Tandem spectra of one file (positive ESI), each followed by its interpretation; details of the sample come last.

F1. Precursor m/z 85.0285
53.0025 1 C3HO+ (CH4O lost)
55.0181 5 C3H3O+ (CH2O lost)
55.0545 3
57.0338 21 C3H5O+ (CO lost)
57.0702 2
65.0387 1
67.0544 5
85.0285 100 precursor
Result: C4H5O2+; most likely C4H4O2 as [M+H]+. No structure assigned. (p = 0.95). Retention 725 s.
Structure candidates for C4H4O2 [M+H]+, most likely first: 2(5H)-Furanone, O=C1C=CCO1 (10%); 2-methoxycycloprop-2-en-1-one, COc1cc1=O (4%); not listed (86%)

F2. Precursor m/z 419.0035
85.0285 5 C4H5O2+
200.9895 3
203.0082 6 C6H9ClNaO4+
221.0187 88 C6H11ClNaO5+ (C6H8Cl2O3 lost)
238.9848 100 C6H10Cl2NaO4+ (C6H9ClO4 lost)
419.0037 73 precursor
Result: Sucralose, OCC1OC(OC2(CCl)OC(CCl)C(O)C2O)C(O)C(O)C1Cl or a close isomer (C12H19Cl3O8, [M+Na]+). Class: Organooxygen compounds. (p = 0.96). Retention 716 s.
Structure candidates for C12H19Cl3O8 [M+Na]+, most likely first: Sucralose, OCC1OC(OC2(CCl)OC(CCl)C(O)C2O)C(O)C(O)C1Cl (50%); not listed (50%)

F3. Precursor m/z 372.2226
73.0285 63 C3H5O2+
87.0442 4 C4H7O2+
89.0598 100 C4H9O2+
91.0575 6
99.0441 3
103.0391 11 C4H7O3+
133.0861 63 C6H13O3+
177.1123 13 C8H17O4+ (C7H17NO5 lost)
291.1227 4
327.2010 4
337.1279 6
Result: C15H34NO9+; most likely C15H30O9 as [M+NH4]+. No structure assigned. Class: Carboxylic acids and derivatives. (p = 0.96). Retention 714 s.
Structure candidates for C15H30O9 [M+NH4]+, most likely first: O=COCCOCCOCCOCCOCCOCCOCCO (in silico) (22%); O=C(O)CCOCCOCCOCCOCCOCCOCCO (5%); not listed (73%)

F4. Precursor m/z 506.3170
57.0338 4
87.0442 9 C4H7O2+
89.0598 100 C4H9O2+
101.0599 15
133.0860 98 C6H13O3+
145.0861 18
177.1123 9 C8H17O4+
189.1123 3
Result: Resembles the [M+NH4]+ spectrum of undecaethylene glycol (OCCOCCOCCOCCOCCOCCOCCOCCOCCOCCOCCO, m/z 520.3328); the precursor differs by -CH2. 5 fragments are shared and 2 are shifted. So [M+NH4]+ of C21H44O12. Likely change: one CH2 fewer (demethylated form or lower homolog). The formula is firmer than the structure. Retention 718 s.

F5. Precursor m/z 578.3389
73.0285 23 C3H5O2+
81.0337 11 C5H5O+
83.0494 9 C5H7O+
87.0443 28 C4H7O2+
89.0599 100 C4H9O2+
95.0494 19 C6H7O+
99.0442 14 C5H7O2+
107.0707 4 C4H11O3+
111.0443 63 C6H7O2+
113.0600 13 C6H9O2+
129.0550 5 C6H9O3+
131.0706 4 C6H11O3+
133.0862 66 C6H13O3+
137.0599 8 C8H9O2+
151.0968 4 C6H15O4+
155.0705 38 C8H11O3+
157.0863 4 C8H13O3+
177.1128 8 C8H17O4+
195.1232 5 C8H19O5+
199.0967 36 C10H15O4+
243.1226 14 C12H19O5+
578.3339 6 precursor
Result: C24H52NO14+; most likely C24H48O14 as [M+NH4]+. No structure assigned. Class: Organooxygen compounds. (p = 0.95). Retention 708 s.

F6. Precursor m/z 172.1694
55.0545 1 C4H7+ (C6H15NO lost)
57.0337 28 C3H5O+ (C7H17N lost)
59.0494 2 C3H7O+ (C7H15N lost)
67.0543 2 C5H7+ (C5H15NO lost)
69.0700 1
71.0491 1 C4H7O+ (C6H15N lost)
81.0700 6 C6H9+ (C4H13NO lost)
83.0856 2 C6H11+ (C4H11NO lost)
85.0648 3 C5H9O+ (C5H13N lost)
89.0710 1
93.0575 5
95.0857 8 C7H11+ (C3H11NO lost)
97.1013 4 C7H13+ (C3H9NO lost)
109.1013 5 C8H13+ (C2H9NO lost)
126.0913 1
127.0125 2
137.1326 8 C10H17+ (H2O + NH3 lost)
144.0015 1
155.1261 1
155.1433 2 C10H19O+ (NH3 lost)
158.0171 12
172.1697 100 precursor
Result: Ion formula C10H22NO+; adduct and structure open. (p = 0.99). Retention 720 s.

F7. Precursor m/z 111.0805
53.0389 1
55.0181 4 C3H3O+ (C4H8 lost)
55.0545 15 C4H7+ (C3H4O lost)
57.0337 1
65.0387 1
67.0544 2 C5H7+ (C2H4O lost)
69.0336 3 C4H5O+ (C3H6 lost)
69.0448 1
69.0700 1 C5H9+ (C2H2O lost)
78.9945 2
81.0700 2 C6H9+ (CH2O lost)
83.0493 4 C5H7O+ (C2H4 lost)
83.0604 1
83.0856 7 C6H11+ (CO lost)
84.0811 1
91.0544 5
93.0701 21 C7H9+ (H2O lost)
95.0493 3 C6H7O+ (CH4 lost)
105.0449 1
111.0806 100 precursor
Result: Ion formula C7H11O+; adduct and structure open. (p = 1.00). Retention 705 s.

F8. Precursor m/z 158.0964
58.0654 1 C3H8N+ (C8H4 lost)
95.0856 1
102.0914 1
130.0652 1 C9H8N+ (C2H4 lost)
143.0732 2 C10H9N+•
158.0966 100 precursor
Result: C11H12N+; most likely C11H11N as [M+H]+. No structure assigned. (p = 0.94). Retention 714 s.
Structure candidates for C11H11N [M+H]+, most likely first: 2-ethenyl-7-methyl-1H-indole, C=Cc1cc2cccc(C)c2[nH]1 (16%); 2,6-Dimethylquinoline, Cc1ccc2nc(C)ccc2c1 (8%); 7-ethenyl-2-methyl-1H-indole, C=Cc1cccc2cc(C)[nH]c12 (4%); not listed (72%)

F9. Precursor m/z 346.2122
86.0601 13 C4H8NO+
98.0603 9 C5H8NO+
110.0602 24 C6H8NO+
112.0758 7 C6H10NO+
124.0758 19 C7H10NO+
126.0915 30 C7H12NO+
136.0761 7 C8H10NO+
138.0916 76 C8H12NO+
150.0916 27 C9H12NO+ (C10H16N2O2 lost)
152.1072 58 C9H14NO+ (C10H14N2O2 lost)
164.1072 6 C10H14NO+ (C9H14N2O2 lost)
176.1073 41 C11H14NO+ (C8H14N2O2 lost)
178.1229 100 C11H16NO+ (C8H12N2O2 lost)
204.1022 5 C12H14NO2+ (C7H14N2O lost)
221.1286 9 C12H17N2O2+ (C7H11NO lost)
261.1598 42 C15H21N2O2+ (C4H7NO lost)
292.2212 4
319.2324 10
328.1187 4
Result: Formula only (level 4): C19H27N3O3, [M+H]+. Retention 700 s.

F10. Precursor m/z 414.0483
57.0337 6
85.0285 70 C4H5O2+
121.0052 21 C4H6ClO2+
127.0391 5 C6H7O3+
145.0052 7 C6H6ClO2+
162.0318 8 C6H9ClNO2+
163.0157 22 C6H8ClO3+
180.0423 4 C6H11ClNO3+
180.9819 25 C6H7Cl2O2+
181.0263 7
198.9925 100 C6H9Cl2O3+
216.0190 5
Result: Level 2: Sucralose | C12H19Cl3O8 | [M+NH4]+ | C1(O)C(O)C(OC2(CCl)OC(CCl)C(O)C2O)OC(CO)C1Cl Stereochemistry is not determined. Retention 715 s.

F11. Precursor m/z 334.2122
98.0602 15 C5H8NO+
124.0759 73 C7H10NO+
164.1072 100 C10H14NO+ (C8H14N2O2 lost)
209.1286 19 C11H17N2O2+ (C7H11NO lost)
249.1598 15 C14H21N2O2+ (C4H7NO lost)
317.1189 12
Result: C18H28N3O3+; most likely C18H27N3O3 as [M+H]+. No structure assigned. (p = 0.91). Retention 711 s.
Structure candidates for C18H27N3O3 [M+H]+, most likely first: O=C1CCCN1C=CCC(CCN1CCCC1=O)N1CCCC1=O (in silico) (7%); O=C1CCCN1C1CC(N2CCCC2=O)CC(N2CCCC2=O)C1 (in silico) (3%); not listed (90%)

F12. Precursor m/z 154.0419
91.0543 2 C7H7+ (CH2ClN lost)
118.0652 24 C8H8N+ (HCl lost)
119.0731 36 C8H9N+•
154.0419 100 precursor
Result: Ion formula C8H9ClN+; adduct and structure open. (p = 0.99). Retention 711 s.
Structure candidates for C8H8ClN [M+H]+, most likely first: 5-chloro-2,3-dihydro-1H-indole, Clc1ccc2c(c1)CCN2 (12%); 4-chloro-2,3-dihydro-1H-indole, Clc1cccc2c1CCN2 (8%); 7-chloro-2,3-dihydro-1H-indole, Clc1cccc2c1NCC2 (7%); 6-chloro-2,3-dihydro-1H-indole, Clc1ccc2c(c1)NCC2 (3%); not listed (70%)

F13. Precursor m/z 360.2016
56.0498 3
69.0336 26 C4H5O+
87.0442 3
112.0758 14 C6H10NO+
114.0915 10 C6H12NO+
126.0916 4 C7H12NO+
127.0757 4
143.0705 100 C7H11O3+
152.1072 5 C9H14NO+
170.1178 8 C9H16NO2+ (C8H14O5 lost)
198.1127 19 C10H16NO3+ (C7H14O4 lost)
200.1283 7 C10H18NO3+ (C7H12O4 lost)
212.1284 7 C11H18NO3+ (C6H12O4 lost)
230.1389 25 C11H20NO4+ (C6H10O3 lost)
238.1440 5 C13H20NO3+ (C4H10O4 lost)
256.1544 46 C13H22NO4+ (C4H8O3 lost)
274.1649 27 C13H24NO5+ (C4H6O2 lost)
342.1911 29 C17H28NO6+ (H2O lost)
360.2013 71 precursor
Result: C17H30NO7+; most likely C17H29NO7 as [M+H]+. No structure assigned. (p = 0.97). Retention 730 s.
Structure candidates for C17H29NO7 [M+H]+, most likely first: C=C(C)C(=O)OCC(O)CN(CC(C)O)CC(O)COC(=O)C(=C)C (in silico) (14%); not listed (86%)

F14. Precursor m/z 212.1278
69.0700 12 C5H9+ (C6H9NO3 lost)
81.0700 9 C6H9+ (C5H9NO3 lost)
93.0700 10 C7H9+ (C4H9NO3 lost)
94.0653 5 C6H8N+ (C5H10O3 lost)
107.0856 10 C8H11+ (C3H7NO3 lost)
111.1170 5 C8H15+ (C3H3NO3 lost)
119.0604 5
121.1013 33 C9H13+ (C2H5NO3 lost)
131.0857 20 C10H11+ (CH7NO3 lost)
139.1120 8 C9H15O+ (C2H3NO2 lost)
149.0963 100 C10H13O+ (CH5NO2 lost)
166.0323 5
166.0864 10 C9H12NO2+ (C2H6O lost)
167.1068 46 C10H15O2+ (CH3NO lost)
177.0913 7 C11H13O2+ (H2O + NH3 lost)
177.1639 4
180.0632 14
194.0813 6
194.1175 10 C11H16NO2+ (H2O lost)
195.1014 12 C11H15O3+ (NH3 lost)
195.1743 5
212.1283 35 precursor
Result: Ion formula C11H18NO3+; adduct and structure open. (p = 0.99). Retention 739 s.

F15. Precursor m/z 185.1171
71.0493 52 C4H7O+ (C6H10O2 lost)
79.0543 13 C6H7+ (C4H10O3 lost)
81.0700 20 C6H9+ (C4H8O3 lost)
85.0285 14 C4H5O2+ (C6H12O lost)
93.0700 33 C7H9+ (C3H8O3 lost)
95.0857 14 C7H11+ (C3H6O3 lost)
97.0650 11 C6H9O+ (C4H8O2 lost)
107.0857 22 C8H11+ (C2H6O3 lost)
121.1013 46 C9H13+ (CH2O2 + H2O lost)
125.0598 9 C7H9O2+ (C3H8O lost)
125.0962 23 C8H13O+ (C2H4O2 lost)
131.0857 11 C10H11+ (3 H2O lost)
139.0125 34
139.0756 9 C8H11O2+ (C2H6O lost)
139.1119 100 C9H15O+ (CH2O2 lost)
143.0075 25
149.0963 36 C10H13O+ (2 H2O lost)
157.1014 11
167.0073 11
167.0705 11
167.1068 19 C10H15O2+ (H2O lost)
185.1172 49 precursor
Result: Ion formula C10H17O3+; adduct and structure open. (p = 1.00). Retention 699 s.

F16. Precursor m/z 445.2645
57.0338 7 C3H5O+
87.0442 8 C4H7O2+
89.0598 100 C4H9O2+
101.0599 14 C5H9O2+
133.0861 75 C6H13O3+
145.0861 15 C7H13O3+
Result: C19H41O11+; most likely C19H40O11 as [M+H]+. No structure assigned. Class: Glycerolipids. (p = 0.98). Retention 699 s.

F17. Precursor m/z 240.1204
125.0962 3
135.0806 3
152.1072 2
168.1385 3
170.1177 25 C9H16NO2+ (CH3NaO2 lost)
178.1204 26 C9H17NNaO+ (CH2O3 lost)
194.1154 77 C9H17NNaO2+ (CH2O2 lost)
195.1492 6
222.1109 9 C10H17NNaO3+ (H2O lost)
223.1443 26
240.1208 100 precursor
Result: C10H19NNaO4+; most likely C10H19NO4 as [M+Na]+. No structure assigned. (p = 0.91). Retention 726 s.

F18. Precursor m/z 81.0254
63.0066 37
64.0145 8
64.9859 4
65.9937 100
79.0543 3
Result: No annotation. Retention 707 s.

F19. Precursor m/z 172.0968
55.0545 3
67.0544 4 C5H7+ (C3H7NO3 lost)
83.0856 12 C6H11+ (C2H3NO3 lost)
109.1013 12
126.0915 100 C7H12NO+ (CH2O2 lost)
158.0170 22
172.0969 44 precursor
Result: C8H14NO3+; most likely C8H13NO3 as [M+H]+. No structure assigned. (p = 0.73). Retention 730 s.

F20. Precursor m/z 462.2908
57.0337 6 C3H5O+
87.0442 8 C4H7O2+
89.0598 100 C4H9O2+
101.0599 17 C5H9O2+
133.0860 100 C6H13O3+
145.0860 27 C7H13O3+
177.1123 6 C8H17O4+
189.1122 4 C9H17O4+
Result: C19H44NO11+; most likely C19H40O11 as [M+NH4]+. No structure assigned. Class: Glycerolipids. (p = 0.99). Retention 698 s.
Structure candidates for C19H40O11 [M+NH4]+, most likely first: OCCOCCOCCOCCOCC(O)COCCOCCOCCOCCO (in silico) (6%); OCCOCCOCCOCCOCCOCC(O)COCCOCCOCCO (in silico) (5%); not listed (89%)

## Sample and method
MS platform: Q Exactive HF
This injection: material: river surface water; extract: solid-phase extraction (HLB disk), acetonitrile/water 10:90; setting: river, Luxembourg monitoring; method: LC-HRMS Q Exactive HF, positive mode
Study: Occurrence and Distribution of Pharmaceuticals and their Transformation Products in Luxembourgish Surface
